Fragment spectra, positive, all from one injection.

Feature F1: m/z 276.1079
pico 84.0446 intens. 5 <C4H6NO+>, pico 96.0445 intens. 7 <C5H6NO+>, pico 98.0602 intens. 6 <C5H8NO+>, pico 126.0551 intens. 17 <C6H8NO2+>, pico 138.0551 intens. 100 <C7H8NO2+>, pico 144.0657 intens. 21 <C6H10NO3+>, pico 168.0656 intens. 16 <C8H10NO3+>, pico 186.0765 intens. 12 <C8H12NO4+ loss of C3H6O3>
Annotation: Composition C11H18NO7+; not identified further. (p = 1.00). Eluted at 1.3 min.

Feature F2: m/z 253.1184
pico 95.0493 intens. 5 <C6H7O+>, pico 99.0443 intens. 3 <C5H7O2+>, pico 109.0650 intens. 10 <C7H9O+>, pico 110.0601 intens. 4 <C6H8NO+>, pico 155.0704 intens. 13 <C8H11O3+ loss of C4H6N2O>, pico 182.0813 intens. 3 <C9H12NO3+ loss of C3H5NO>, pico 190.0869 intens. 3 <C11H12NO2+ loss of CH5NO2>, pico 193.0974 intens. 4 <C10H13N2O2+ loss of C2H4O2>,
pico 194.0811 intens. 5 <C10H12NO3+ loss of C2H5NO>, pico 197.1158 intens. 5, pico 207.1132 intens. 6 <C11H15N2O2+ loss of CH2O2>, pico 208.0956 intens. 5, pico 217.9940 intens. 3, pico 235.0754 intens. 6, pico 235.1081 intens. 22 <C12H15N2O3+ loss of H2O>, pico 235.1439 intens. 5,
pico 236.0895 intens. 6, pico 253.1190 intens. 100 <C12H17N2O4+ (precursor)>
Annotation: Composition C12H17N2O4+; not identified further. (p = 0.97). Eluted at 1.3 min.
Chance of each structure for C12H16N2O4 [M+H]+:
- CC1N=C(CCCCC2=NC(C)C(=O)O2)OC1=O (0.05)
- O=C1CCN=C(CCCCC2=NCCC(=O)O2)O1 (0.05)
- 3-ethyl-2,5-pyrazinedipropanoic acid, CCc1nc(CCC(=O)O)cnc1CCC(=O)O (0.04)
- other (0.86)

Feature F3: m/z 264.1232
pico 83.0496 intens. 3 <C5H7O+>, pico 104.0707 intens. 2 <C4H10NO2+>, pico 110.0601 intens. 2 <C6H8NO+>, pico 111.0441 intens. 3 <C6H7O2+>, pico 128.0707 intens. 2 <C6H10NO2+>, pico 144.0657 intens. 38 <C6H10NO3+>, pico 155.0339 intens. 2 <C7H7O4+>, pico 190.0716 intens. 4,
pico 200.1075 intens. 2 <C13H14NO+ loss of CH2O2 + H2O>, pico 204.1025 intens. 2 <C12H14NO2+ loss of C2H4O2>, pico 214.1071 intens. 2 <C10H16NO4+ loss of C4H2>, pico 218.0818 intens. 2 <C12H12NO3+ loss of C2H6O>, pico 218.1179 intens. 3 <C13H16NO2+ loss of CH2O2>, pico 232.1176 intens. 2, pico 236.0911 intens. 2 <C12H14NO4+ loss of C2H4>, pico 246.1117 intens. 6 <C14H16NO3+ loss of H2O>,
pico 247.1091 intens. 2, pico 264.1241 intens. 100 <C14H18NO4+ (precursor)>
Annotation: Composition C14H18NO4+; not identified further. (p = 1.00). Eluted at 1.3 min.

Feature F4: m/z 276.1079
pico 84.0446 intens. 5 <C4H6NO+>, pico 96.0444 intens. 6 <C5H6NO+>, pico 98.0602 intens. 6 <C5H8NO+>, pico 99.0440 intens. 4, pico 126.0551 intens. 18 <C6H8NO2+>, pico 138.0551 intens. 100 <C7H8NO2+>, pico 144.0657 intens. 21 <C6H10NO3+>, pico 168.0658 intens. 15 <C8H10NO3+>,
pico 186.0764 intens. 12 <C8H12NO4+ loss of C3H6O3>, pico 241.1074 intens. 3
Annotation: Composition C11H18NO7+; not identified further. Likely class: Organooxygen compounds. (p = 1.00). Eluted at 1.4 min.

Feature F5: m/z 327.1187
pico 98.9843 intens. 15, pico 109.0651 intens. 19 <C7H9O+>, pico 175.0758 intens. 15 <C11H11O2+>, pico 220.0978 intens. 18 <C12H14NO3+>, pico 263.1042 intens. 24, pico 264.0870 intens. 33 <C13H14NO5+ loss of CH5NO2>, pico 265.1185 intens. 18 <C13H17N2O4+ loss of CH2O3>, pico 267.0978 intens. 15 <C12H15N2O5+ loss of C2H4O2>,
pico 281.1132 intens. 29 <C13H17N2O5+ loss of CH2O2>, pico 282.0947 intens. 18, pico 282.1423 intens. 15, pico 291.0973 intens. 36 <C14H15N2O5+ loss of 2 H2O>, pico 292.0825 intens. 32 <C14H14NO6+ loss of H2O + NH3>, pico 309.1087 intens. 97 <C14H17N2O6+ loss of H2O>, pico 309.1459 intens. 39, pico 310.0940 intens. 50,
pico 310.1340 intens. 16, pico 327.1195 intens. 100 <C14H19N2O7+ (precursor)>
Annotation: Composition C14H19N2O7+; not identified further. (p = 0.95). Eluted at 1.4 min.

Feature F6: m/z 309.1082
pico 110.0599 intens. 5 <C6H8NO+>, pico 140.0706 intens. 6 <C7H10NO2+>, pico 144.0657 intens. 57 <C6H10NO3+>, pico 190.0707 intens. 13 <C7H12NO5+>, pico 202.0865 intens. 6 <C12H12NO2+>, pico 219.1129 intens. 6 <C12H15N2O2+ loss of C2H2O4>, pico 247.1088 intens. 7 <C13H15N2O3+ loss of CH2O3>, pico 249.0882 intens. 7 <C12H13N2O4+ loss of C2H4O2>,
pico 263.1028 intens. 13 <C13H15N2O4+ loss of CH2O2>, pico 263.1397 intens. 6, pico 264.1078 intens. 27, pico 273.0865 intens. 13 <C14H13N2O4+ loss of 2 H2O>, pico 273.1226 intens. 6, pico 291.0978 intens. 50 <C14H15N2O5+ loss of H2O>, pico 291.1340 intens. 45, pico 292.0871 intens. 7,
pico 292.1288 intens. 11, pico 309.1086 intens. 100 <C14H17N2O6+ (precursor)>
Annotation: Composition C14H17N2O6+; not identified further. (p = 1.00). Eluted at 1.4 min.

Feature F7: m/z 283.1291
pico 89.0600 intens. 6 <C4H9O2+>, pico 110.0601 intens. 3 <C6H8NO+>, pico 137.0459 intens. 12, pico 150.0917 intens. 3 <C9H12NO+>, pico 219.1146 intens. 7, pico 220.0963 intens. 6 <C12H14NO3+ loss of CH5NO2>, pico 221.0945 intens. 5, pico 221.1292 intens. 4 <C12H17N2O2+ loss of CH2O3>,
pico 223.1078 intens. 3 <C11H15N2O3+ loss of C2H4O2>, pico 237.0896 intens. 7, pico 237.1248 intens. 8, pico 238.1083 intens. 5 <C12H16NO4+ loss of CH3NO>, pico 247.1095 intens. 5, pico 248.0919 intens. 4 <C13H14NO4+ loss of H2O + NH3>, pico 265.0828 intens. 13, pico 265.1184 intens. 23 <C13H17N2O4+ loss of H2O>,
pico 266.1034 intens. 13 <C13H16NO5+ loss of NH3>, pico 283.1298 intens. 100 <C13H19N2O5+ (precursor)>
Annotation: Composition C13H19N2O5+; not identified further. (p = 1.00). Eluted at 1.4 min.

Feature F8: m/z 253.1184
pico 95.0493 intens. 6 <C6H7O+>, pico 99.0442 intens. 5 <C5H7O2+>, pico 109.0648 intens. 10 <C7H9O+>, pico 110.0603 intens. 5 <C6H8NO+>, pico 120.9863 intens. 5, pico 155.0704 intens. 13 <C8H11O3+ loss of C4H6N2O>, pico 194.0810 intens. 5 <C10H12NO3+ loss of C2H5NO>, pico 197.1171 intens. 7 <C11H17O3+ loss of CN2O>,
pico 207.1131 intens. 8 <C11H15N2O2+ loss of CH2O2>, pico 208.0962 intens. 6 <C11H14NO3+ loss of CH3NO>, pico 209.0923 intens. 4 <C10H13N2O3+ loss of C2H4O>, pico 217.0992 intens. 4, pico 217.9946 intens. 6, pico 235.0737 intens. 6, pico 235.1084 intens. 25 <C12H15N2O3+ loss of H2O>, pico 235.1422 intens. 6,
pico 236.0905 intens. 8, pico 253.1192 intens. 100 <C12H17N2O4+ (precursor)>
Annotation: Composition C12H17N2O4+; not identified further. (p = 0.97). Eluted at 1.4 min.

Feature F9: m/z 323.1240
pico 136.0756 intens. 3 <C8H10NO+>, pico 138.0550 intens. 3 <C7H8NO2+>, pico 216.1020 intens. 5 <C13H14NO2+>, pico 231.1122 intens. 3 <C13H15N2O2+ loss of C2H4O4>, pico 233.1289 intens. 3 <C13H17N2O2+ loss of C2H2O4>, pico 259.1071 intens. 6 <C14H15N2O3+ loss of CH2O2 + H2O>, pico 261.1237 intens. 7 <C14H17N2O3+ loss of CH2O3>, pico 263.1035 intens. 5 <C13H15N2O4+ loss of C2H4O2>,
pico 277.1185 intens. 10 <C14H17N2O4+ loss of CH2O2>, pico 278.1060 intens. 4, pico 279.1355 intens. 5, pico 287.1033 intens. 9 <C15H15N2O4+ loss of 2 H2O>, pico 305.0762 intens. 4, pico 305.1133 intens. 36 <C15H17N2O5+ loss of H2O>, pico 305.1491 intens. 8, pico 306.0997 intens. 8,
pico 306.1418 intens. 4, pico 323.1242 intens. 100 <C15H19N2O6+ (precursor)>
Annotation: Composition C15H19N2O6+; not identified further. (p = 0.99). Eluted at 1.4 min.

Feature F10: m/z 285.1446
pico 124.0755 intens. 1 <C7H10NO+>, pico 138.0550 intens. 1 <C7H8NO2+>, pico 195.1124 intens. 2 <C10H15N2O2+ loss of C3H6O3>, pico 197.0922 intens. 25 <C9H13N2O3+ loss of C4H8O2>, pico 222.0764 intens. 2 <C11H12NO4+ loss of C2H9NO>, pico 223.1076 intens. 2 <C11H15N2O3+ loss of C2H6O2>, pico 225.1246 intens. 2 <C11H17N2O3+ loss of C2H4O2>, pico 226.1313 intens. 11 <C11H18N2O3+•>,
pico 239.1036 intens. 5 <C11H15N2O4+ loss of C2H6O>, pico 240.0874 intens. 2 <C11H14NO5+ loss of C2H7N>, pico 240.1248 intens. 1, pico 241.0819 intens. 14 <C10H13N2O5+ loss of C3H8>, pico 267.0987 intens. 5, pico 267.1342 intens. 3 <C13H19N2O4+ loss of H2O>, pico 268.0794 intens. 2, pico 268.1181 intens. 2 <C13H18NO5+ loss of NH3>,
pico 270.1213 intens. 13 <C12H18N2O5+•>, pico 285.1450 intens. 100 <C13H21N2O5+ (precursor)>
Annotation: C13H21N2O5+; most likely C13H20N2O5 as [M+H]+. No structure assigned. Likely class: Carboxylic acids and derivatives. (p = 0.85). Eluted at 1.4 min.
Chance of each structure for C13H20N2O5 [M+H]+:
- Palythene, CC=CNC1=C(OC)C(=NCC(=O)O)CC(O)(CO)C1 (0.47)
- other (0.53)

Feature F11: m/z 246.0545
pico 88.0395 intens. 2, pico 94.0289 intens. 2, pico 95.0605 intens. 16 <C5H7N2+>, pico 97.0761 intens. 5 <C5H9N2+>, pico 109.0760 intens. 4 <C6H9N2+>, pico 111.0554 intens. 12 <C5H7N2O+>, pico 135.0794 intens. 2, pico 136.0865 intens. 2,
pico 138.1027 intens. 27 <C7H12N3+>, pico 142.0864 intens. 2, pico 152.0819 intens. 5 <C7H10N3O+ loss of CH2O3S>, pico 159.0226 intens. 2 <C5H7N2O2S+ loss of C3H5NO2>, pico 166.0865 intens. 2, pico 200.0490 intens. 54 <C7H10N3O2S+ loss of CH2O2>, pico 212.0921 intens. 2, pico 218.0605 intens. 3 <C7H12N3O3S+ loss of CO>,
pico 228.1218 intens. 2, pico 246.0547 intens. 100 <C8H12N3O4S+ (precursor)>
Annotation: Best ion formula, uncertain: C8H12N3O4S+. (p = 0.89). Eluted at 1.5 min.

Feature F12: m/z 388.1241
pico 86.0966 intens. 12 <C5H12N+>, pico 104.1070 intens. 11 <C5H14NO+>, pico 120.0810 intens. 22 <C8H10N+>, pico 166.0865 intens. 19 <C9H12NO2+>, pico 173.0806 intens. 7 <C8H13O4+>, pico 184.0735 intens. 100 <C9H12O4+•>, pico 261.0757 intens. 7 <C14H13O5+>, pico 289.0709 intens. 11 <C15H13O6+ loss of CH9NO4>,
pico 289.1070 intens. 8, pico 307.0817 intens. 19 <C15H15O7+ loss of CH7NO3>, pico 317.0655 intens. 7 <C16H13O7+ loss of H9NO3>, pico 325.0928 intens. 11 <C15H17O8+ loss of CH5NO2>, pico 335.0766 intens. 16 <C16H15O8+ loss of 2 H2O + NH3>, pico 335.1137 intens. 10, pico 353.0880 intens. 25 <C16H17O9+ loss of H2O + NH3>, pico 353.1243 intens. 14,
pico 356.1470 intens. 12, pico 371.0944 intens. 14
Annotation: Level 4: C16H22NO10+. Eluted at 1.5 min.

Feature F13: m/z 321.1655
pico 98.0605 intens. 4, pico 126.0551 intens. 14 <C6H8NO2+>, pico 138.0551 intens. 100 <C7H8NO2+>, pico 144.0656 intens. 19 <C6H10NO3+>, pico 168.0657 intens. 31 <C8H10NO3+>, pico 180.1021 intens. 9 <C10H14NO2+>, pico 186.0762 intens. 36 <C8H12NO4+>, pico 276.1080 intens. 41 <C11H18NO7+ loss of C2H7N>,
pico 303.0977 intens. 5, pico 303.1346 intens. 5
Annotation: Composition C13H25N2O7+; not identified further. Likely class: Organooxygen compounds. (p = 1.00). Eluted at 1.5 min.

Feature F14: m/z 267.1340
pico 105.0700 intens. 3 <C8H9+>, pico 109.0648 intens. 3 <C7H9O+>, pico 203.1181 intens. 2 <C12H15N2O+ loss of CH2O2 + H2O>, pico 204.1022 intens. 2 <C12H14NO2+ loss of CH5NO2>, pico 205.0988 intens. 3, pico 205.1341 intens. 2 <C12H17N2O+ loss of CH2O3>, pico 208.0605 intens. 4 <C10H10NO4+ loss of C3H9N>, pico 221.0937 intens. 4,
pico 221.1296 intens. 4 <C12H17N2O2+ loss of CH2O2>, pico 222.0767 intens. 2 <C11H12NO4+ loss of C2H7N>, pico 222.1093 intens. 3, pico 223.1079 intens. 4 <C11H15N2O3+ loss of C2H4O>, pico 231.1147 intens. 4, pico 249.0877 intens. 12, pico 249.1237 intens. 18 <C13H17N2O3+ loss of H2O>, pico 250.0725 intens. 2,
pico 250.1052 intens. 6, pico 267.1352 intens. 100 <C13H19N2O4+ (precursor)>
Annotation: Composition C13H19N2O4+; not identified further. (p = 0.95). Eluted at 1.5 min.

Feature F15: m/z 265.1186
pico 107.0856 intens. 2 <C8H11+>, pico 111.0443 intens. 2 <C6H7O2+>, pico 126.0552 intens. 5 <C6H8NO2+>, pico 128.0708 intens. 3 <C6H10NO2+>, pico 170.0814 intens. 7 <C8H12NO3+ loss of C5H5NO>, pico 188.0923 intens. 10 <C8H14NO4+ loss of C5H3N>, pico 203.1187 intens. 3 <C12H15N2O+ loss of CH2O3>, pico 205.0978 intens. 2 <C11H13N2O2+ loss of C2H4O2>,
pico 219.1141 intens. 6, pico 220.0971 intens. 2 <C12H14NO3+ loss of CH3NO>, pico 220.1174 intens. 2, pico 221.1286 intens. 4 <C12H17N2O2+ loss of CO2>, pico 229.0979 intens. 3 <C13H13N2O2+ loss of 2 H2O>, pico 247.0742 intens. 3, pico 247.1083 intens. 20 <C13H15N2O3+ loss of H2O>, pico 247.1440 intens. 3,
pico 248.0918 intens. 4 <C13H14NO4+ loss of NH3>, pico 265.1199 intens. 100 <C13H17N2O4+ (precursor)>
Annotation: Composition C13H17N2O4+; not identified further. (p = 1.00). Eluted at 1.5 min.

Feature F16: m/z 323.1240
pico 120.0808 intens. 4 <C8H10N+>, pico 138.0550 intens. 8 <C7H8NO2+>, pico 166.0862 intens. 4 <C9H12NO2+>, pico 259.1087 intens. 8 <C14H15N2O3+ loss of CH2O2 + H2O>, pico 260.0915 intens. 5 <C14H14NO4+ loss of CH5NO2>, pico 261.1237 intens. 6 <C14H17N2O3+ loss of CH2O3>, pico 263.1025 intens. 5 <C13H15N2O4+ loss of C2H4O2>, pico 277.1184 intens. 14 <C14H17N2O4+ loss of CH2O2>,
pico 278.1091 intens. 4, pico 279.1349 intens. 5 <C14H19N2O4+ loss of CO2>, pico 287.1015 intens. 6, pico 288.0886 intens. 4, pico 305.0773 intens. 4, pico 305.1136 intens. 33 <C15H17N2O5+ loss of H2O>, pico 305.1496 intens. 11, pico 306.1006 intens. 8,
pico 306.1427 intens. 5, pico 323.1244 intens. 100 <C15H19N2O6+ (precursor)>
Annotation: Composition C15H19N2O6+; not identified further. (p = 0.99). Eluted at 1.6 min.

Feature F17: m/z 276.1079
pico 84.0446 intens. 3, pico 96.0444 intens. 5 <C5H6NO+>, pico 98.0602 intens. 6 <C5H8NO+>, pico 126.0551 intens. 15 <C6H8NO2+>, pico 138.0551 intens. 100 <C7H8NO2+>, pico 144.0656 intens. 20 <C6H10NO3+>, pico 168.0656 intens. 16 <C8H10NO3+>, pico 186.0762 intens. 12 <C8H12NO4+ loss of C3H6O3>
Annotation: Composition C11H18NO7+; not identified further. (p = 1.00). Eluted at 1.6 min.

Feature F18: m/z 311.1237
pico 86.0967 intens. 7 <C5H12N+>, pico 124.0758 intens. 9 <C7H10NO+>, pico 126.0552 intens. 11 <C6H8NO2+>, pico 136.0759 intens. 10 <C8H10NO+>, pico 204.1022 intens. 8 <C12H14NO2+>, pico 232.0968 intens. 9 <C13H14NO3+ loss of CH5NO3>, pico 247.1091 intens. 10, pico 248.0911 intens. 12 <C13H14NO4+ loss of CH5NO2>,
pico 249.1231 intens. 11 <C13H17N2O3+ loss of CH2O3>, pico 251.1039 intens. 7 <C12H15N2O4+ loss of C2H4O2>, pico 265.1183 intens. 18 <C13H17N2O4+ loss of CH2O2>, pico 266.0990 intens. 9, pico 275.1029 intens. 14 <C14H15N2O4+ loss of 2 H2O>, pico 276.0873 intens. 10 <C14H14NO5+ loss of H2O + NH3>, pico 293.1133 intens. 66 <C14H17N2O5+ loss of H2O>, pico 293.1497 intens. 13,
pico 294.0987 intens. 17, pico 311.1243 intens. 100 <C14H19N2O6+ (precursor)>
Annotation: C14H19N2O6+; most likely C14H18N2O6 as [M+H]+. No structure assigned. (p = 0.87). Eluted at 1.6 min.

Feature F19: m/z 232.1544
pico 85.0286 intens. 100 <C4H5O2+>, pico 99.0443 intens. 8 <C5H7O2+>, pico 110.0604 intens. 4 <C6H8NO+>, pico 140.0708 intens. 3, pico 144.1021 intens. 4, pico 151.0755 intens. 13 <C9H11O2+ loss of C2H11NO2>, pico 169.0866 intens. 3, pico 173.0812 intens. 19 <C8H13O4+ loss of C3H9N>,
pico 179.0702 intens. 5, pico 197.0811 intens. 12, pico 214.1080 intens. 4, pico 215.0916 intens. 8, pico 232.1547 intens. 46 <C11H22NO4+ (precursor)>
Annotation: acylcarnitine; CAR 4:0; C11H21NO4; [M+H]+. Eluted at 1.7 min.

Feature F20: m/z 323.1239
pico 232.0970 intens. 4 <C13H14NO3+ loss of C2H5NO3>, pico 233.1295 intens. 4 <C13H17N2O2+ loss of C2H2O4>, pico 234.1125 intens. 4 <C13H16NO3+ loss of C2H3NO3>, pico 259.1100 intens. 8, pico 260.0917 intens. 5 <C14H14NO4+ loss of CH5NO2>, pico 261.1242 intens. 8 <C14H17N2O3+ loss of CH2O3>, pico 263.1027 intens. 5 <C13H15N2O4+ loss of C2H4O2>, pico 277.1182 intens. 12 <C14H17N2O4+ loss of CH2O2>,
pico 278.1033 intens. 4 <C14H16NO5+ loss of CH3NO>, pico 279.1341 intens. 5 <C14H19N2O4+ loss of CO2>, pico 287.1033 intens. 7 <C15H15N2O4+ loss of 2 H2O>, pico 291.0976 intens. 5 <C14H15N2O5+ loss of CH4O>, pico 305.0765 intens. 6, pico 305.1132 intens. 39 <C15H17N2O5+ loss of H2O>, pico 305.1495 intens. 8, pico 306.0957 intens. 7,
pico 306.1412 intens. 4, pico 323.1244 intens. 100 <C15H19N2O6+ (precursor)>
Annotation: Composition C15H19N2O6+; not identified further. (p = 0.99). Eluted at 1.7 min.

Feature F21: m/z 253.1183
pico 93.0700 intens. 5 <C7H9+>, pico 95.0494 intens. 5 <C6H7O+>, pico 99.0442 intens. 9 <C5H7O2+>, pico 109.0651 intens. 5 <C7H9O+>, pico 137.0459 intens. 6, pico 155.0702 intens. 8 <C8H11O3+ loss of C4H6N2O>, pico 193.0982 intens. 6 <C10H13N2O2+ loss of C2H4O2>, pico 197.1172 intens. 6 <C11H17O3+ loss of CN2O>,
pico 207.1131 intens. 6 <C11H15N2O2+ loss of CH2O2>, pico 208.0964 intens. 7 <C11H14NO3+ loss of CH3NO>, pico 217.0954 intens. 5, pico 218.0825 intens. 6, pico 221.0922 intens. 7 <C11H13N2O3+ loss of CH4O>, pico 235.0746 intens. 5, pico 235.1081 intens. 34 <C12H15N2O3+ loss of H2O>, pico 235.1410 intens. 6,
pico 236.0909 intens. 14, pico 253.1189 intens. 100 <C12H17N2O4+ (precursor)>
Annotation: Composition C12H17N2O4+; not identified further. (p = 0.99). Eluted at 1.7 min.

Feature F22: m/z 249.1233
pico 104.1074 intens. 2, pico 137.0599 intens. 3 <C8H9O2+>, pico 144.0806 intens. 5 <C10H10N+>, pico 158.0967 intens. 9 <C11H12N+ loss of C2H5NO3>, pico 160.0755 intens. 2 <C10H10NO+ loss of C3H7NO2>, pico 172.0996 intens. 8 <C11H12N2+•>, pico 187.1231 intens. 36 <C12H15N2+ loss of CH2O3>, pico 202.0864 intens. 8 <C12H12NO2+ loss of CH5NO>,
pico 203.1196 intens. 2, pico 205.1331 intens. 2 <C12H17N2O+ loss of CO2>, pico 213.1026 intens. 6 <C13H13N2O+ loss of 2 H2O>, pico 230.9452 intens. 3, pico 231.0793 intens. 2, pico 231.1132 intens. 18 <C13H15N2O2+ loss of H2O>, pico 231.1483 intens. 4, pico 232.0983 intens. 2,
pico 232.1331 intens. 3, pico 249.1235 intens. 100 <C13H17N2O3+ (precursor)>
Annotation: Composition C13H17N2O3+; not identified further. (p = 1.00). Eluted at 1.7 min.

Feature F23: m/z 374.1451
pico 195.1228 intens. 24 <C8H19O5+>, pico 231.1012 intens. 26 <C14H15O3+>, pico 233.0811 intens. 18 <C13H13O4+>, pico 247.0603 intens. 17 <C13H11O5+>, pico 247.0957 intens. 23, pico 257.0810 intens. 18 <C15H13O4+>, pico 275.0916 intens. 51 <C15H15O5+ loss of CH9NO4>, pico 293.0657 intens. 45 <C14H13O7+ loss of C2H11NO2>,
pico 293.1023 intens. 53 <C15H17O6+ loss of CH7NO3>, pico 303.0859 intens. 27 <C16H15O6+ loss of H9NO3>, pico 311.0766 intens. 33 <C14H15O8+ loss of C2H9NO>, pico 311.1138 intens. 31 <C15H19O7+ loss of CH5NO2>, pico 321.0602 intens. 36, pico 321.0970 intens. 75 <C16H17O7+ loss of 2 H2O + NH3>, pico 339.0707 intens. 70, pico 339.1086 intens. 100 <C16H19O8+ loss of H2O + NH3>,
pico 357.0755 intens. 27, pico 357.1202 intens. 58
Annotation: C16H24NO9+; most likely C16H20O9 as [M+NH4]+. No structure assigned. (p = 0.96). Eluted at 1.7 min.

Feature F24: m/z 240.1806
pico 85.0286 intens. 3, pico 89.0598 intens. 50 <C4H9O2+>, pico 99.0442 intens. 8 <C5H7O2+>, pico 103.0391 intens. 7 <C4H7O3+>, pico 107.0702 intens. 4, pico 127.0391 intens. 7, pico 133.0860 intens. 30, pico 150.0914 intens. 4,
pico 151.0966 intens. 5 <C6H15O4+ loss of C4H11NO>, pico 159.0654 intens. 7, pico 173.0810 intens. 4, pico 177.1123 intens. 6 <C8H17O4+ loss of C2H9NO>, pico 194.0806 intens. 6, pico 195.1230 intens. 100 <C8H19O5+ loss of C2H7N>, pico 222.0761 intens. 13, pico 222.1134 intens. 4,
pico 222.1474 intens. 5, pico 223.1079 intens. 8
Annotation: C10H26NO5+; most likely C10H22O5 as [M+NH4]+. No structure assigned. (p = 0.91). Eluted at 1.7 min.
Chance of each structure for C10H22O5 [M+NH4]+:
- 3,6,9,12-Tetraoxatetradecan-1-ol, CCOCCOCCOCCOCCO (0.43)
- other (0.57)

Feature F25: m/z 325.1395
pico 140.0713 intens. 6 <C7H10NO2+>, pico 168.0664 intens. 6 <C8H10NO3+>, pico 190.0861 intens. 11 <C11H12NO2+>, pico 218.0822 intens. 6 <C12H12NO3+>, pico 261.1228 intens. 6 <C14H17N2O3+ loss of CH2O2 + H2O>, pico 262.1081 intens. 6 <C14H16NO4+ loss of CH5NO2>, pico 263.1030 intens. 12 <C13H15N2O4+ loss of C2H6O2>, pico 264.0876 intens. 7 <C13H14NO5+ loss of C2H7NO>,
pico 279.1338 intens. 11 <C14H19N2O4+ loss of CH2O2>, pico 280.1208 intens. 7, pico 281.1133 intens. 11 <C13H17N2O5+ loss of C2H4O>, pico 289.0813 intens. 6, pico 289.1181 intens. 11 <C15H17N2O4+ loss of 2 H2O>, pico 290.1039 intens. 7, pico 307.0927 intens. 17, pico 307.1292 intens. 42 <C15H19N2O5+ loss of H2O>,
pico 308.1161 intens. 15, pico 325.1407 intens. 100 <C15H21N2O6+ (precursor)>
Annotation: Composition C15H21N2O6+; not identified further. (p = 0.99). Eluted at 1.7 min.

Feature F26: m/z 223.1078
pico 81.0700 intens. 2 <C6H9+>, pico 95.0858 intens. 3 <C7H11+>, pico 99.0440 intens. 3 <C5H7O2+>, pico 120.0808 intens. 9 <C8H10N+>, pico 149.0236 intens. 15 <C8H5O3+ loss of C3H10N2>, pico 163.0867 intens. 3 <C9H11N2O+ loss of C2H4O2>, pico 164.0711 intens. 3 <C9H10NO2+ loss of C2H5NO>, pico 177.0535 intens. 3,
pico 177.1027 intens. 7 <C10H13N2O+ loss of CH2O2>, pico 178.0861 intens. 4 <C10H12NO2+ loss of CH3NO>, pico 179.0818 intens. 4 <C9H11N2O2+ loss of C2H4O>, pico 179.1180 intens. 3 <C10H15N2O+ loss of CO2>, pico 181.0975 intens. 2 <C9H13N2O2+ loss of C2H2O>, pico 195.1130 intens. 5 <C10H15N2O2+ loss of CO>, pico 205.0630 intens. 4, pico 205.0975 intens. 33 <C11H13N2O2+ loss of H2O>,
pico 206.0802 intens. 3, pico 223.1081 intens. 100 <C11H15N2O3+ (precursor)>
Annotation: Composition C11H15N2O3+; not identified further. (p = 1.00). Eluted at 1.7 min.

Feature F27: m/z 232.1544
pico 85.0286 intens. 100 <C4H5O2+>, pico 99.0442 intens. 4 <C5H7O2+>, pico 138.0548 intens. 3, pico 140.0705 intens. 3, pico 151.0755 intens. 14 <C9H11O2+ loss of C2H11NO2>, pico 173.0811 intens. 21 <C8H13O4+ loss of C3H9N>, pico 179.0705 intens. 4, pico 197.0809 intens. 11,
pico 215.0918 intens. 6, pico 232.1547 intens. 41 <C11H22NO4+ (precursor)>
Annotation: Level 3: CAR 4:0 | C11H21NO4 | [M+H]+. Eluted at 1.8 min.

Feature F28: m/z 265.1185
pico 107.0857 intens. 3 <C8H11+>, pico 110.0599 intens. 2 <C6H8NO+>, pico 177.1022 intens. 4 <C10H13N2O+ loss of C3H4O3>, pico 191.1183 intens. 2 <C11H15N2O+ loss of C2H2O3>, pico 201.1025 intens. 2 <C12H13N2O+ loss of CH2O2 + H2O>, pico 202.0865 intens. 3 <C12H12NO2+ loss of CH5NO2>, pico 203.1189 intens. 4 <C12H15N2O+ loss of CH2O3>, pico 205.0500 intens. 2 <C11H9O4+ loss of C2H8N2>,
pico 219.1135 intens. 9 <C12H15N2O2+ loss of CH2O2>, pico 220.0976 intens. 2 <C12H14NO3+ loss of CH3NO>, pico 221.1291 intens. 3 <C12H17N2O2+ loss of CO2>, pico 229.0979 intens. 3 <C13H13N2O2+ loss of 2 H2O>, pico 237.1238 intens. 3 <C12H17N2O3+ loss of CO>, pico 247.1084 intens. 20 <C13H15N2O3+ loss of H2O>, pico 247.1453 intens. 3, pico 248.0922 intens. 4 <C13H14NO4+ loss of NH3>,
pico 248.1287 intens. 2, pico 265.1197 intens. 100 <C13H17N2O4+ (precursor)>
Annotation: Composition C13H17N2O4+; not identified further. (p = 0.99). Eluted at 1.8 min.

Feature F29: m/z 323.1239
pico 110.0601 intens. 4 <C6H8NO+>, pico 216.1023 intens. 4 <C13H14NO2+>, pico 234.1133 intens. 4 <C13H16NO3+ loss of C2H3NO3>, pico 259.1083 intens. 7 <C14H15N2O3+ loss of CH2O2 + H2O>, pico 260.0910 intens. 5, pico 261.1239 intens. 8 <C14H17N2O3+ loss of CH2O3>, pico 263.1025 intens. 5 <C13H15N2O4+ loss of C2H4O2>, pico 277.1183 intens. 13 <C14H17N2O4+ loss of CH2O2>,
pico 278.1051 intens. 4, pico 279.1352 intens. 4 <C14H19N2O4+ loss of CO2>, pico 287.1021 intens. 6 <C15H15N2O4+ loss of 2 H2O>, pico 288.0867 intens. 5 <C15H14NO5+ loss of H2O + NH3>, pico 305.0769 intens. 6, pico 305.1135 intens. 37 <C15H17N2O5+ loss of H2O>, pico 305.1501 intens. 12, pico 306.0970 intens. 9 <C15H16NO6+ loss of NH3>,
pico 306.1422 intens. 6, pico 323.1245 intens. 100 <C15H19N2O6+ (precursor)>
Annotation: Composition C15H19N2O6+; not identified further. (p = 0.99). Eluted at 1.8 min.

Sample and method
Source given for the study: Ocean Environmental Samples
Mass spectrometer: Q Exactive
Sample: method: Q Exactive
Study: 220420 EcoHABMBARI0421 EnvMetabOrbi
